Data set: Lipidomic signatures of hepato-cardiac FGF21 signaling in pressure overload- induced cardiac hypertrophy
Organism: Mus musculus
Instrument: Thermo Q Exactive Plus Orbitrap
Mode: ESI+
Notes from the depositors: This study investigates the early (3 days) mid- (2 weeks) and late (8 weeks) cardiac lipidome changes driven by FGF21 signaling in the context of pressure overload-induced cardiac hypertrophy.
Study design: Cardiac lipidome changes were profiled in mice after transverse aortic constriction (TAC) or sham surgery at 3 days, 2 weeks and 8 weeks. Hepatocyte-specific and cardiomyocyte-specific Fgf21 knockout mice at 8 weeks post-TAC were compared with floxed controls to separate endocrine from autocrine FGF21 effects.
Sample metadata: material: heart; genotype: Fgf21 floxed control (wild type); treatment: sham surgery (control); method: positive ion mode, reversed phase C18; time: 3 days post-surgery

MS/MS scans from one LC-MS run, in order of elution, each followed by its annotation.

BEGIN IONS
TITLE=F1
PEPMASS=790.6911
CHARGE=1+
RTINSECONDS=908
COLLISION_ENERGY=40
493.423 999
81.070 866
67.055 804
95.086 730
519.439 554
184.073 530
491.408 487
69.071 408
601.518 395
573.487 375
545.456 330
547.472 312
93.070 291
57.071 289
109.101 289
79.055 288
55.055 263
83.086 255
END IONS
Formula only (level 4): ion C49H92NO6+; adduct uncertain.
Peak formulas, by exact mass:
m/z 55.055 C4H7+
m/z 57.071 C4H9+
m/z 67.055 C5H7+
m/z 69.071 C5H9+
m/z 79.055 C6H7+
m/z 81.070 C6H9+
m/z 83.086 C6H11+
m/z 93.070 C7H9+
m/z 95.086 C7H11+
m/z 109.101 C8H13+
m/z 184.073 C9H12O4+•
m/z 491.408 C31H55O4+
m/z 545.456 C35H61O4+
m/z 547.472 C35H63O4+
m/z 573.487 C37H65O4+
m/z 601.518 C39H69O4+

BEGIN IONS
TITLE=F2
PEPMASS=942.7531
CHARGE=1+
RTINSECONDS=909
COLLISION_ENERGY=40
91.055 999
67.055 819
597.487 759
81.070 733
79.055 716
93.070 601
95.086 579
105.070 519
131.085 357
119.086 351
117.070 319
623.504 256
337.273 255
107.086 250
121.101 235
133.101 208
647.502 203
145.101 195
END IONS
Lipid: TG 58:11 (C61H96O6, [M+NH4]+).
Peak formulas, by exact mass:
m/z 67.055 C5H7+
m/z 79.055 C6H7+
m/z 81.070 C6H9+
m/z 91.055 C7H7+
m/z 93.070 C7H9+
m/z 95.086 C7H11+
m/z 105.070 C8H9+
m/z 107.086 C8H11+
m/z 117.070 C9H9+
m/z 119.086 C9H11+
m/z 121.101 C9H13+
m/z 131.085 C10H11+
m/z 133.101 C10H13+
m/z 145.101 C11H13+
m/z 337.273 C21H37O3+
m/z 597.487 C39H65O4+
m/z 623.504 C41H67O4+
m/z 647.502 C43H67O4+

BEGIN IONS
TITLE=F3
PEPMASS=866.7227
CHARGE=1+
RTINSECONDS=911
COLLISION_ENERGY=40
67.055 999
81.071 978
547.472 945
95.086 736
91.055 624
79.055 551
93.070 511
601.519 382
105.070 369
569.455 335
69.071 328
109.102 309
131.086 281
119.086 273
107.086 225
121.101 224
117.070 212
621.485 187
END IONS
Lipid: TG 52:7 (C55H92O6, [M+NH4]+).
Peak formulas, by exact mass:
m/z 67.055 C5H7+
m/z 69.071 C5H9+
m/z 79.055 C6H7+
m/z 81.071 C6H9+
m/z 91.055 C7H7+
m/z 93.070 C7H9+
m/z 95.086 C7H11+
m/z 105.070 C8H9+
m/z 107.086 C8H11+
m/z 109.102 C8H13+
m/z 117.070 C9H9+
m/z 119.086 C9H11+
m/z 121.101 C9H13+
m/z 131.086 C10H11+
m/z 547.472 C35H63O4+
m/z 569.455 C37H61O4+
m/z 601.519 C39H69O4+

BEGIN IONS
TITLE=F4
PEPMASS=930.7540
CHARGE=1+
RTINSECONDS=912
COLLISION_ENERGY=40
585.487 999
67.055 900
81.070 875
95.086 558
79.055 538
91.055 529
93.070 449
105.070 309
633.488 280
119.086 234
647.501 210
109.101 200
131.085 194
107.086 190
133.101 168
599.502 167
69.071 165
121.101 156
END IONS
Ion formula probably C60H100NO6+.
Peak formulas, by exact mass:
m/z 67.055 C5H7+
m/z 69.071 C5H9+
m/z 79.055 C6H7+
m/z 81.070 C6H9+
m/z 91.055 C7H7+
m/z 93.070 C7H9+
m/z 95.086 C7H11+
m/z 105.070 C8H9+
m/z 107.086 C8H11+
m/z 109.101 C8H13+
m/z 119.086 C9H11+
m/z 121.101 C9H13+
m/z 131.085 C10H11+
m/z 133.101 C10H13+
m/z 585.487 C38H65O4+
m/z 599.502 C39H67O4+
m/z 633.488 C42H65O4+

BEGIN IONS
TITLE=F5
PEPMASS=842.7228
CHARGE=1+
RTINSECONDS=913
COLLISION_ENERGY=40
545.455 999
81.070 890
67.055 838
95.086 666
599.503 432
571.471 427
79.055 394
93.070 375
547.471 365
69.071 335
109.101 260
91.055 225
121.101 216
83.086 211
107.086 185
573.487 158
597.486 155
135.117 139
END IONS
Level 3: TG 50:5 | C53H92O6 | [M+NH4]+.
Peak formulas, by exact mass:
m/z 67.055 C5H7+
m/z 69.071 C5H9+
m/z 79.055 C6H7+
m/z 81.070 C6H9+
m/z 83.086 C6H11+
m/z 91.055 C7H7+
m/z 93.070 C7H9+
m/z 95.086 C7H11+
m/z 107.086 C8H11+
m/z 109.101 C8H13+
m/z 121.101 C9H13+
m/z 135.117 C10H15+
m/z 545.455 C35H61O4+
m/z 547.471 C35H63O4+
m/z 571.471 C37H63O4+
m/z 573.487 C37H65O4+
m/z 599.503 C39H67O4+

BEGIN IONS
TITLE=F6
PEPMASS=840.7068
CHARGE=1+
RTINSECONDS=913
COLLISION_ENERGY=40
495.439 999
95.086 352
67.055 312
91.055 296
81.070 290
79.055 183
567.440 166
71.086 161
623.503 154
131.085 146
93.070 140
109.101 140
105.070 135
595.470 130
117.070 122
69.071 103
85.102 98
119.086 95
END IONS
triacylglycerol; TG 50:6; C53H90O6; [M+NH4]+. Only the total of carbons and double bonds is known.
Peak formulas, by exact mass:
m/z 67.055 C5H7+
m/z 69.071 C5H9+
m/z 71.086 C5H11+
m/z 79.055 C6H7+
m/z 81.070 C6H9+
m/z 85.102 C6H13+
m/z 91.055 C7H7+
m/z 93.070 C7H9+
m/z 95.086 C7H11+
m/z 105.070 C8H9+
m/z 109.101 C8H13+
m/z 117.070 C9H9+
m/z 119.086 C9H11+
m/z 131.085 C10H11+
m/z 567.440 C37H59O4+
m/z 595.470 C39H63O4+
m/z 623.503 C41H67O4+

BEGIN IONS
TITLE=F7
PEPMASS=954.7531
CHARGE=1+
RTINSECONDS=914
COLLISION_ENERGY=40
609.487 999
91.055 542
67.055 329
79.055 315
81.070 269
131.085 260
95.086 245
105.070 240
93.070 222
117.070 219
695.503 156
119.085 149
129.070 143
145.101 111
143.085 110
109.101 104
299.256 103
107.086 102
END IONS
Level 3: TG 59:12 | C62H96O6 | [M+NH4]+.
Peak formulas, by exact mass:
m/z 67.055 C5H7+
m/z 79.055 C6H7+
m/z 81.070 C6H9+
m/z 91.055 C7H7+
m/z 93.070 C7H9+
m/z 95.086 C7H11+
m/z 105.070 C8H9+
m/z 107.086 C8H11+
m/z 109.101 C8H13+
m/z 117.070 C9H9+
m/z 119.085 C9H11+
m/z 129.070 C10H9+
m/z 131.085 C10H11+
m/z 143.085 C11H11+
m/z 145.101 C11H13+
m/z 609.487 C40H65O4+
m/z 695.503 C47H67O4+

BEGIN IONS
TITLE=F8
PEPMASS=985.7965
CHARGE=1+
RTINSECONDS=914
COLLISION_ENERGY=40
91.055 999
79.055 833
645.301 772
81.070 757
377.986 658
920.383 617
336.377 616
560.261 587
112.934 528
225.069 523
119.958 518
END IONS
Ion formula C63H105N2O6+; adduct and structure open. This ion alone may not settle the call.
Peak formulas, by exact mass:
m/z 79.055 C6H7+
m/z 81.070 C6H9+
m/z 91.055 C7H7+

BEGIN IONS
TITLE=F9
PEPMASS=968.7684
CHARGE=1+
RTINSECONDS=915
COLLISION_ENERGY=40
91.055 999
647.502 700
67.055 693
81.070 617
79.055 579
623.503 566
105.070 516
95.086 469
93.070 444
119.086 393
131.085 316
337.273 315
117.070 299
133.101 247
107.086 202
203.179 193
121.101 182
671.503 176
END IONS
Lipid: TG 60:12 (C63H98O6, [M+NH4]+).
Peak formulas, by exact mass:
m/z 67.055 C5H7+
m/z 79.055 C6H7+
m/z 81.070 C6H9+
m/z 91.055 C7H7+
m/z 93.070 C7H9+
m/z 95.086 C7H11+
m/z 105.070 C8H9+
m/z 107.086 C8H11+
m/z 117.070 C9H9+
m/z 119.086 C9H11+
m/z 121.101 C9H13+
m/z 131.085 C10H11+
m/z 133.101 C10H13+
m/z 203.179 C15H23+
m/z 337.273 C21H37O3+
m/z 623.503 C41H67O4+
m/z 647.502 C43H67O4+
m/z 671.503 C45H67O4+

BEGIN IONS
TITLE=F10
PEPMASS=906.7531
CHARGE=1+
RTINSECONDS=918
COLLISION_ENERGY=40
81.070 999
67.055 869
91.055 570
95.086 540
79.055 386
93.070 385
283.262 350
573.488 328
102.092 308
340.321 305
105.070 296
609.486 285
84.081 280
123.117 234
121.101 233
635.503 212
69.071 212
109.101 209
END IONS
Ion formula C58H100NO6+; adduct and structure open. Likely class: Glycerolipids.
Peak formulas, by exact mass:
m/z 67.055 C5H7+
m/z 69.071 C5H9+
m/z 79.055 C6H7+
m/z 81.070 C6H9+
m/z 91.055 C7H7+
m/z 93.070 C7H9+
m/z 95.086 C7H11+
m/z 105.070 C8H9+
m/z 109.101 C8H13+
m/z 121.101 C9H13+
m/z 123.117 C9H15+
m/z 340.321 C21H42NO2+
m/z 573.488 C37H65O4+
m/z 635.503 C42H67O4+

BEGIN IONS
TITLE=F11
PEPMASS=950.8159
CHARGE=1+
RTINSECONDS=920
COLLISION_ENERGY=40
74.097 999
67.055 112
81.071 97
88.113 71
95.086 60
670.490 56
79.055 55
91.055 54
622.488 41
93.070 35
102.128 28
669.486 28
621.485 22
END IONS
Ion formula C61H108NO6+; adduct and structure open. Likely class: Glycerolipids.
Peak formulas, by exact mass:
m/z 67.055 C5H7+
m/z 79.055 C6H7+
m/z 81.071 C6H9+
m/z 91.055 C7H7+
m/z 95.086 C7H11+
m/z 622.488 C40H64NO4+

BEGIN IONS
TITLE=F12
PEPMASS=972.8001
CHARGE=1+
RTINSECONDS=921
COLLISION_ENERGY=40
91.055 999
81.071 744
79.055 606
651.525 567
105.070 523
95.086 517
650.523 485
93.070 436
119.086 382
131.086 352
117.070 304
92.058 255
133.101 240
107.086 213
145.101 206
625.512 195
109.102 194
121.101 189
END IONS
Ion formula C61H107NNaO6+; adduct and structure open. This ion alone may not settle the call.
Peak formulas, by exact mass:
m/z 79.055 C6H7+
m/z 81.071 C6H9+
m/z 91.055 C7H7+
m/z 93.070 C7H9+
m/z 95.086 C7H11+
m/z 105.070 C8H9+
m/z 107.086 C8H11+
m/z 109.102 C8H13+
m/z 117.070 C9H9+
m/z 119.086 C9H11+
m/z 121.101 C9H13+
m/z 131.086 C10H11+
m/z 133.101 C10H13+
m/z 145.101 C11H13+
m/z 625.512 C40H67NO4+•
m/z 650.523 C41H71NaO4+•

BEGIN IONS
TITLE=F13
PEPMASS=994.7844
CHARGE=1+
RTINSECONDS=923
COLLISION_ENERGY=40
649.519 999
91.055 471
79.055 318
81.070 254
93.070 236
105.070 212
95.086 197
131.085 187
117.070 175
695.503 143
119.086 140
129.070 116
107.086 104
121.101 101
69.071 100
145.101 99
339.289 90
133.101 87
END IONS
Lipid: TG 62:13 (C65H100O6, [M+NH4]+). Sum composition; the individual chains are not resolved.
Peak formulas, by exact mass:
m/z 69.071 C5H9+
m/z 79.055 C6H7+
m/z 81.070 C6H9+
m/z 91.055 C7H7+
m/z 93.070 C7H9+
m/z 95.086 C7H11+
m/z 105.070 C8H9+
m/z 107.086 C8H11+
m/z 117.070 C9H9+
m/z 119.086 C9H11+
m/z 121.101 C9H13+
m/z 129.070 C10H9+
m/z 131.085 C10H11+
m/z 133.101 C10H13+
m/z 145.101 C11H13+
m/z 339.289 C21H39O3+
m/z 649.519 C43H69O4+
m/z 695.503 C47H67O4+

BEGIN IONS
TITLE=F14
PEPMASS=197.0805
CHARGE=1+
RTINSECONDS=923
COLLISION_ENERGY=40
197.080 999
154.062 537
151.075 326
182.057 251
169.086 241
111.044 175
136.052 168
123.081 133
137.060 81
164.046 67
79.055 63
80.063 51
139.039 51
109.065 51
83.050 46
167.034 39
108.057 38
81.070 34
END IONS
Ion formula C10H13O4+; adduct and structure open.
Peak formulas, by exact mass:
m/z 79.055 C6H7+
m/z 81.070 C6H9+
m/z 83.050 C5H7O+
m/z 109.065 C7H9O+ (loss of C3H4O3)
m/z 111.044 C6H7O2+ (loss of C4H6O2)
m/z 123.081 C8H11O+ (loss of C2H2O3)
m/z 136.052 C8H8O2+•
m/z 137.060 C8H9O2+ (loss of C2H4O2)
m/z 139.039 C7H7O3+ (loss of C3H6O)
m/z 151.075 C9H11O2+ (loss of CH2O2)
m/z 154.062 C8H10O3+•
m/z 164.046 C9H8O3+•
m/z 167.034 C8H7O4+ (loss of C2H6)
m/z 169.086 C9H13O3+ (loss of CO)
m/z 182.057 C9H10O4+•
m/z 197.080 C10H13O4+ (precursor)

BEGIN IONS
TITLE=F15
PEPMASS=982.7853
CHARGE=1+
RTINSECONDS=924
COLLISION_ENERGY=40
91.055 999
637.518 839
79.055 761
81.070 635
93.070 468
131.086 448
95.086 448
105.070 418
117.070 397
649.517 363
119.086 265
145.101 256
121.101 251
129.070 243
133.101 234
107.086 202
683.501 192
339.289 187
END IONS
C64H104NO6+; most likely C64H100O6 as [M+NH4]+. No structure assigned. Likely class: Glycerolipids.
Peak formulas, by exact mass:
m/z 79.055 C6H7+
m/z 81.070 C6H9+
m/z 91.055 C7H7+
m/z 93.070 C7H9+
m/z 95.086 C7H11+
m/z 105.070 C8H9+
m/z 107.086 C8H11+
m/z 117.070 C9H9+
m/z 119.086 C9H11+
m/z 121.101 C9H13+
m/z 129.070 C10H9+
m/z 131.086 C10H11+
m/z 133.101 C10H13+
m/z 145.101 C11H13+
m/z 339.289 C21H39O3+
m/z 637.518 C42H69O4+
m/z 649.517 C43H69O4+

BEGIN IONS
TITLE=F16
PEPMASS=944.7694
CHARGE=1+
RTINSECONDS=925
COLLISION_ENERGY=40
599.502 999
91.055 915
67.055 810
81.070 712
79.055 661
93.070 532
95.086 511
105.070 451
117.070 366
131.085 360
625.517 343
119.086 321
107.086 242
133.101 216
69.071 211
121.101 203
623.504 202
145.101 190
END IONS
[M+NH4]+ of TG 58:10, C61H98O6 (rule-based lipid annotation).
Peak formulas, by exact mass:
m/z 67.055 C5H7+
m/z 69.071 C5H9+
m/z 79.055 C6H7+
m/z 81.070 C6H9+
m/z 91.055 C7H7+
m/z 93.070 C7H9+
m/z 95.086 C7H11+
m/z 105.070 C8H9+
m/z 107.086 C8H11+
m/z 117.070 C9H9+
m/z 119.086 C9H11+
m/z 121.101 C9H13+
m/z 131.085 C10H11+
m/z 133.101 C10H13+
m/z 145.101 C11H13+
m/z 599.502 C39H67O4+
m/z 623.504 C41H67O4+
m/z 625.517 C41H69O4+

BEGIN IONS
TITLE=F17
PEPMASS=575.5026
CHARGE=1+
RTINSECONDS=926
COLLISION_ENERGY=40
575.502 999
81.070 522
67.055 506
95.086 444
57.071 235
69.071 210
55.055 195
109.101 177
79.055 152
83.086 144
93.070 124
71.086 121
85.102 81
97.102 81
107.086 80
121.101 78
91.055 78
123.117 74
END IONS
Ion formula C37H67O4+; adduct and structure open.
Peak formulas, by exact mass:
m/z 55.055 C4H7+
m/z 57.071 C4H9+
m/z 67.055 C5H7+
m/z 69.071 C5H9+
m/z 71.086 C5H11+
m/z 79.055 C6H7+
m/z 81.070 C6H9+
m/z 83.086 C6H11+
m/z 85.102 C6H13+
m/z 91.055 C7H7+
m/z 93.070 C7H9+
m/z 95.086 C7H11+
m/z 97.102 C7H13+
m/z 107.086 C8H11+
m/z 109.101 C8H13+
m/z 121.101 C9H13+
m/z 123.117 C9H15+
m/z 575.502 C37H67O4+ (precursor)

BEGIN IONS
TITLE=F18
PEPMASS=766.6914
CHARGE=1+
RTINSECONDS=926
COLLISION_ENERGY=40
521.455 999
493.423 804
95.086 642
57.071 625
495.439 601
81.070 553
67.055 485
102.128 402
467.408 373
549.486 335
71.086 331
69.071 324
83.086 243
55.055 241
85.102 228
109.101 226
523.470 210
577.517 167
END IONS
Ion formula C47H92NO6+; adduct and structure open.
Peak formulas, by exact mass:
m/z 55.055 C4H7+
m/z 57.071 C4H9+
m/z 67.055 C5H7+
m/z 69.071 C5H9+
m/z 71.086 C5H11+
m/z 81.070 C6H9+
m/z 83.086 C6H11+
m/z 85.102 C6H13+
m/z 95.086 C7H11+
m/z 109.101 C8H13+
m/z 521.455 C33H61O4+
m/z 549.486 C35H65O4+

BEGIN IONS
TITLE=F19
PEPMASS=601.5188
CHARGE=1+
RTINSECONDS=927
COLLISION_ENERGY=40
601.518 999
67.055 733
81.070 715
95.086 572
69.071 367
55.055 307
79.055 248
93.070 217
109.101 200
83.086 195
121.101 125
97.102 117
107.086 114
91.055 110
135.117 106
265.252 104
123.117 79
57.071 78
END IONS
C39H69O4+; most likely C39H70O5 as [M+H-H2O]+. No structure assigned. Likely class: Glycerolipids.
Peak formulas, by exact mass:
m/z 55.055 C4H7+
m/z 57.071 C4H9+
m/z 67.055 C5H7+
m/z 69.071 C5H9+
m/z 79.055 C6H7+
m/z 81.070 C6H9+
m/z 83.086 C6H11+
m/z 91.055 C7H7+
m/z 93.070 C7H9+
m/z 95.086 C7H11+
m/z 97.102 C7H13+
m/z 107.086 C8H11+
m/z 109.101 C8H13+
m/z 121.101 C9H13+
m/z 123.117 C9H15+
m/z 135.117 C10H15+
m/z 265.252 C18H33O+
m/z 601.518 C39H69O4+ (precursor)

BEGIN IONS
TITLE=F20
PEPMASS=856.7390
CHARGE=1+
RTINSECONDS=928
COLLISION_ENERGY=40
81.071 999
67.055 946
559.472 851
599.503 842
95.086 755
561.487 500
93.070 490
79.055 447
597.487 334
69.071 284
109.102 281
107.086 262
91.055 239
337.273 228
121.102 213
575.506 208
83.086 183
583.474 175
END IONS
Lipid: TG 51:5 (C54H94O6, [M+NH4]+).
Peak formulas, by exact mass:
m/z 67.055 C5H7+
m/z 69.071 C5H9+
m/z 79.055 C6H7+
m/z 81.071 C6H9+
m/z 83.086 C6H11+
m/z 91.055 C7H7+
m/z 93.070 C7H9+
m/z 95.086 C7H11+
m/z 107.086 C8H11+
m/z 109.102 C8H13+
m/z 121.102 C9H13+
m/z 337.273 C21H37O3+
m/z 559.472 C36H63O4+
m/z 561.487 C36H65O4+
m/z 575.506 C37H67O4+
m/z 583.474 C38H63O4+
m/z 597.487 C39H65O4+
m/z 599.503 C39H67O4+

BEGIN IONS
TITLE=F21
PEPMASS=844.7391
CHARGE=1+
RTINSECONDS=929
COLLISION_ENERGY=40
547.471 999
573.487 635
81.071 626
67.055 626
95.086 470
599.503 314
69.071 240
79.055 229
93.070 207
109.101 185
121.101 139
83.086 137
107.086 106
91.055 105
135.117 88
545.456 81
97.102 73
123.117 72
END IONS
[M+NH4]+ of TG 50:4, C53H94O6 (rule-based lipid annotation).
Peak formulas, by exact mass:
m/z 67.055 C5H7+
m/z 69.071 C5H9+
m/z 79.055 C6H7+
m/z 81.071 C6H9+
m/z 83.086 C6H11+
m/z 91.055 C7H7+
m/z 93.070 C7H9+
m/z 95.086 C7H11+
m/z 97.102 C7H13+
m/z 107.086 C8H11+
m/z 109.101 C8H13+
m/z 121.101 C9H13+
m/z 123.117 C9H15+
m/z 135.117 C10H15+
m/z 545.456 C35H61O4+
m/z 547.471 C35H63O4+
m/z 573.487 C37H65O4+
m/z 599.503 C39H67O4+

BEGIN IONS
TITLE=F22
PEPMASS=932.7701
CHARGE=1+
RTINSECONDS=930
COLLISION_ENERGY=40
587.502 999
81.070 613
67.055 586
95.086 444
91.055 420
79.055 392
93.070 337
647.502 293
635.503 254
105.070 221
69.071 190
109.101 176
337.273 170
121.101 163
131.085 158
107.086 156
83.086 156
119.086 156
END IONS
[M+NH4]+ of TG 57:9, C60H98O6 (rule-based lipid annotation).
Peak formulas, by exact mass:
m/z 67.055 C5H7+
m/z 69.071 C5H9+
m/z 79.055 C6H7+
m/z 81.070 C6H9+
m/z 83.086 C6H11+
m/z 91.055 C7H7+
m/z 93.070 C7H9+
m/z 95.086 C7H11+
m/z 105.070 C8H9+
m/z 107.086 C8H11+
m/z 109.101 C8H13+
m/z 119.086 C9H11+
m/z 121.101 C9H13+
m/z 131.085 C10H11+
m/z 337.273 C21H37O3+
m/z 587.502 C38H67O4+
m/z 635.503 C42H67O4+
m/z 647.502 C43H67O4+

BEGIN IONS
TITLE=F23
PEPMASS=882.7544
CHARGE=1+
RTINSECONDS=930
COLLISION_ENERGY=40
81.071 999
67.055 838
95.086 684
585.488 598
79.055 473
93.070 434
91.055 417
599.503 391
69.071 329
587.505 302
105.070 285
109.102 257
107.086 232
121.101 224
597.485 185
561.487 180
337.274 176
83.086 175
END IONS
Ion formula probably C56H100NO6+.
Peak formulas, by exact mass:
m/z 67.055 C5H7+
m/z 69.071 C5H9+
m/z 79.055 C6H7+
m/z 81.071 C6H9+
m/z 83.086 C6H11+
m/z 91.055 C7H7+
m/z 93.070 C7H9+
m/z 95.086 C7H11+
m/z 105.070 C8H9+
m/z 107.086 C8H11+
m/z 109.102 C8H13+
m/z 121.101 C9H13+
m/z 337.274 C21H37O3+
m/z 561.487 C36H65O4+
m/z 585.488 C38H65O4+
m/z 587.505 C38H67O4+
m/z 599.503 C39H67O4+

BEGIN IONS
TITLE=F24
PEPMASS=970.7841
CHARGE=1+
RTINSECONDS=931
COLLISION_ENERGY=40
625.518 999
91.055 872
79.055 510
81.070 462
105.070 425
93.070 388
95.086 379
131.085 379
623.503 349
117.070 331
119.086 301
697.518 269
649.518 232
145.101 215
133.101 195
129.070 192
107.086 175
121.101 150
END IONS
Lipid: TG 60:11 (C63H100O6, [M+NH4]+). Sum composition; the individual chains are not resolved.
Peak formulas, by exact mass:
m/z 79.055 C6H7+
m/z 81.070 C6H9+
m/z 91.055 C7H7+
m/z 93.070 C7H9+
m/z 95.086 C7H11+
m/z 105.070 C8H9+
m/z 107.086 C8H11+
m/z 117.070 C9H9+
m/z 119.086 C9H11+
m/z 121.101 C9H13+
m/z 129.070 C10H9+
m/z 131.085 C10H11+
m/z 133.101 C10H13+
m/z 145.101 C11H13+
m/z 623.503 C41H67O4+
m/z 625.518 C41H69O4+
m/z 649.518 C43H69O4+
m/z 697.518 C47H69O4+

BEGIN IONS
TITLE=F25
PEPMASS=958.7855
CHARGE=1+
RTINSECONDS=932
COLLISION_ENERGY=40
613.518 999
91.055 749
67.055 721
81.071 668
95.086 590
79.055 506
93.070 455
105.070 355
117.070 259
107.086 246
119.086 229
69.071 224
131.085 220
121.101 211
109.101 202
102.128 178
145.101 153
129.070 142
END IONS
C62H104NO6+; most likely C62H100O6 as [M+NH4]+. No structure assigned. Likely class: Glycerolipids.
Peak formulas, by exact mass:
m/z 67.055 C5H7+
m/z 69.071 C5H9+
m/z 79.055 C6H7+
m/z 81.071 C6H9+
m/z 91.055 C7H7+
m/z 93.070 C7H9+
m/z 95.086 C7H11+
m/z 105.070 C8H9+
m/z 107.086 C8H11+
m/z 109.101 C8H13+
m/z 117.070 C9H9+
m/z 119.086 C9H11+
m/z 121.101 C9H13+
m/z 129.070 C10H9+
m/z 131.085 C10H11+
m/z 145.101 C11H13+
m/z 613.518 C40H69O4+

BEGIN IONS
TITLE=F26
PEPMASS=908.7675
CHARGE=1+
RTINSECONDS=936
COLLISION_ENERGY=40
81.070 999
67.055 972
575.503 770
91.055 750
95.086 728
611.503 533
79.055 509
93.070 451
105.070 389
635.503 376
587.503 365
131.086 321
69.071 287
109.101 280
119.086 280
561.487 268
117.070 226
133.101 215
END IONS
Level 3: TG 55:7 | C58H98O6 | [M+NH4]+.
Peak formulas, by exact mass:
m/z 67.055 C5H7+
m/z 69.071 C5H9+
m/z 79.055 C6H7+
m/z 81.070 C6H9+
m/z 91.055 C7H7+
m/z 93.070 C7H9+
m/z 95.086 C7H11+
m/z 105.070 C8H9+
m/z 109.101 C8H13+
m/z 117.070 C9H9+
m/z 119.086 C9H11+
m/z 131.086 C10H11+
m/z 133.101 C10H13+
m/z 561.487 C36H65O4+
m/z 575.503 C37H67O4+
m/z 587.503 C38H67O4+
m/z 611.503 C40H67O4+
m/z 635.503 C42H67O4+

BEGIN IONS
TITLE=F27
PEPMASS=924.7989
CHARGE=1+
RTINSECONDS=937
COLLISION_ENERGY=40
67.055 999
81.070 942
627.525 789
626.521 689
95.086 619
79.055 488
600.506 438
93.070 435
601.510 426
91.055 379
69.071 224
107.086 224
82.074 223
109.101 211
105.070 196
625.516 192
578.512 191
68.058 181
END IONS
Ion formula C59H106NO6+; adduct and structure open.
Peak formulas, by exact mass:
m/z 67.055 C5H7+
m/z 69.071 C5H9+
m/z 79.055 C6H7+
m/z 81.070 C6H9+
m/z 91.055 C7H7+
m/z 93.070 C7H9+
m/z 95.086 C7H11+
m/z 105.070 C8H9+
m/z 107.086 C8H11+
m/z 109.101 C8H13+
m/z 601.510 C38H67NO4+•
m/z 627.525 C40H69NO4+•

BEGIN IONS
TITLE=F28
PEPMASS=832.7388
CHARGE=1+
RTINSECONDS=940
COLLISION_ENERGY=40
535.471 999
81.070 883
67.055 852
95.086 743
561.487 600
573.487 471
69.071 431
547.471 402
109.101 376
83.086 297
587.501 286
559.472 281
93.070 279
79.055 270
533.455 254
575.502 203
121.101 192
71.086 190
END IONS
triacylglycerol; TG 49:3; C52H94O6; [M+NH4]+.
Peak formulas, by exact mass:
m/z 67.055 C5H7+
m/z 69.071 C5H9+
m/z 71.086 C5H11+
m/z 79.055 C6H7+
m/z 81.070 C6H9+
m/z 83.086 C6H11+
m/z 93.070 C7H9+
m/z 95.086 C7H11+
m/z 109.101 C8H13+
m/z 121.101 C9H13+
m/z 535.471 C34H63O4+
m/z 547.471 C35H63O4+
m/z 559.472 C36H63O4+
m/z 561.487 C36H65O4+
m/z 573.487 C37H65O4+
m/z 575.502 C37H67O4+

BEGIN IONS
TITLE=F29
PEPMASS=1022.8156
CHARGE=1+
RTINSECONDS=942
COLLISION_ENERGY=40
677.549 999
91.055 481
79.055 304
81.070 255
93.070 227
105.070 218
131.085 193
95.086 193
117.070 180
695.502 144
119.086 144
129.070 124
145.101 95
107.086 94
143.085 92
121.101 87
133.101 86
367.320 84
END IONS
Ion formula probably C67H108NO6+.
Peak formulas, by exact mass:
m/z 79.055 C6H7+
m/z 81.070 C6H9+
m/z 91.055 C7H7+
m/z 93.070 C7H9+
m/z 95.086 C7H11+
m/z 105.070 C8H9+
m/z 107.086 C8H11+
m/z 117.070 C9H9+
m/z 119.086 C9H11+
m/z 121.101 C9H13+
m/z 129.070 C10H9+
m/z 131.085 C10H11+
m/z 133.101 C10H13+
m/z 143.085 C11H11+
m/z 145.101 C11H13+
m/z 367.320 C23H43O3+
m/z 677.549 C45H73O4+
m/z 695.502 C47H67O4+
